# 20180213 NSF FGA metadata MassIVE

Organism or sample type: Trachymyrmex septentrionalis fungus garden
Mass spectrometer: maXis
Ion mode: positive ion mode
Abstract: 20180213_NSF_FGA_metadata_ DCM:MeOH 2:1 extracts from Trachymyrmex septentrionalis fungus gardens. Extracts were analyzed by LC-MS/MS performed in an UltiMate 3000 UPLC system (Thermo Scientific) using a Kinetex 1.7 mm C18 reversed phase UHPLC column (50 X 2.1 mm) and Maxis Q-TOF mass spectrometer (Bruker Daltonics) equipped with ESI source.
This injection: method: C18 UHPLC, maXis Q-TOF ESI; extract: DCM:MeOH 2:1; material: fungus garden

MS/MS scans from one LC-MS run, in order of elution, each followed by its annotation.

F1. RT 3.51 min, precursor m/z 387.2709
205.1293,100 "C10H18N2NaO+"
178.1195,26 "C9H17NNaO+"
206.1313,10
179.1198,3
What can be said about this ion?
Composition C20H36N4NaO2+; not identified further.

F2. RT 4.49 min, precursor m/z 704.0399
644.0082,100
645.9880,16 "C17H16ClF3NO20+ loss of C2H6N2"
298.8914,12 "C2ClO15+"
133.0874,12
241.1431,12
333.0873,12
582.8642,12
404.9619,11
645.0074,11 "C17H17ClF3N2O19+ loss of C2H5NO"
341.1050,11
575.9551,11 "C12H10ClF3N3O18+"
370.9272,10
669.1382,10
602.0084,9
677.9712,9
584.8500,9
526.8615,8
360.8167,7
701.9970,6
542.0718,6
601.9540,6
542.3166,5
Best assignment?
Best formula C19H21ClF3N3O20 as [M+H]+; not identified further.

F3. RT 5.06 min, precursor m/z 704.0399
644.0074,100
643.9600,39
645.0023,26 "C17H17ClF3N2O19+ loss of C2H5NO"
297.8976,20
205.0053,18
140.9715,17 "C4HClF3+"
685.9916,17
286.0269,14
546.9003,14
602.0579,14
543.0067,13
566.2570,13
509.8698,12
645.9933,12 "C17H16ClF3NO20+ loss of C2H6N2"
495.7908,11
644.9686,11 "C16H13ClF3N2O20+ loss of C3H9N"
581.9822,10
585.9423,9
318.9673,9
399.1904,8
510.1461,8
599.8978,8
Identity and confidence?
Best formula C19H21ClF3N3O20 as [M+H]+; not identified further.

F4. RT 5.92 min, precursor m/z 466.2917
325.2732,100 "C20H37O3+"
326.2793,25
97.1018,16 "C7H13+"
294.2741,11
109.0978,9
171.0794,9 "C12H11O+"
294.1579,9
98.9812,8
367.0924,7
95.0853,7 "C7H11+"
365.1300,7
367.2669,7
403.2263,6 "C20H36O6P+ loss of C2H9NO"
368.2611,6
268.8662,6
161.0927,6
373.1030,6
208.8766,5
297.0095,5
143.1427,5 "C9H19O+"
131.9832,5 "C3H3NO3P+"
153.0856,5
Identity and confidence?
LPE 17:1, C22H44NO7P, [M+H]+; lysophosphatidylethanolamine by its class-specific fragments. The chain is known only by its carbons and double bonds.

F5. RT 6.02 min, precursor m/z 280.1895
224.1292,100 "C12H18NO3+ loss of C4H8"
280.1910,72 "precursor"
195.0861,36
150.0902,22 "C9H12NO+"
147.0826,21
136.1191,17
251.1507,9
109.0965,9
151.0920,8
121.0989,7
164.1122,7
152.1137,7
226.8804,7
110.0950,7 "C7H12N+"
247.1438,7
177.0621,6
225.1285,6
201.0477,6
150.1142,6
137.0928,6
223.0783,5
225.0986,4
Best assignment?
Composition C16H26NO3+; not identified further.

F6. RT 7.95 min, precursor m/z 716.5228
575.4987,100 "C37H67O4+"
576.5157,61
194.9978,41
265.2500,22 "C18H33O+"
247.2337,21
577.4944,19 "C33H70O5P+"
95.0834,17
620.7709,16
714.4993,15
321.2318,15
141.1650,14
304.3546,14
713.7735,14
714.4484,13
473.0202,13
410.0283,13
714.1359,13
237.2290,12
415.2453,12 "C18H40O8P+"
403.3317,12 "C23H48O3P+"
713.4717,11
123.1161,11 "C9H15+"
What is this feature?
Level 3: PE 34:2 | C39H74NO8P | [M+H]+.

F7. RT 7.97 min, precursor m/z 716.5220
575.5023,100 "C37H67O4+"
576.5129,58 "C33H71NO4P+"
237.2225,18 "C16H29O+"
265.2517,15 "C18H33O+"
713.4603,15
339.2838,14
713.4126,14
113.0947,12 "C7H13O+"
714.5402,11
716.5278,11 "precursor"
247.2458,10
261.1402,10
244.9362,9
327.2758,8
553.3682,8
280.2638,8 "C18H34NO+"
551.4946,8
575.5660,8
306.2818,7
352.9988,7
572.3882,7
577.5229,7
What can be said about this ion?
Lipid: PE 34:2 (C39H74NO8P, [M+H]+).

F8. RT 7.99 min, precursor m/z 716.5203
575.5039,100 "C37H67O4+"
576.5038,58
95.0859,27 "C7H11+"
164.0116,23
265.2531,22 "C18H33O+"
166.1722,21
713.4487,19
317.1416,17
577.5026,17
340.2880,14
549.5096,14
194.9854,14
511.2974,13
107.0866,12 "C8H11+"
487.3104,12
669.4273,12
568.3414,11
578.4763,11 "C35H64NO5+"
111.1129,11
572.4843,11
135.1125,11
312.2595,10
Annotation?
Level 3: PE 34:2 | C39H74NO8P | [M+H]+.
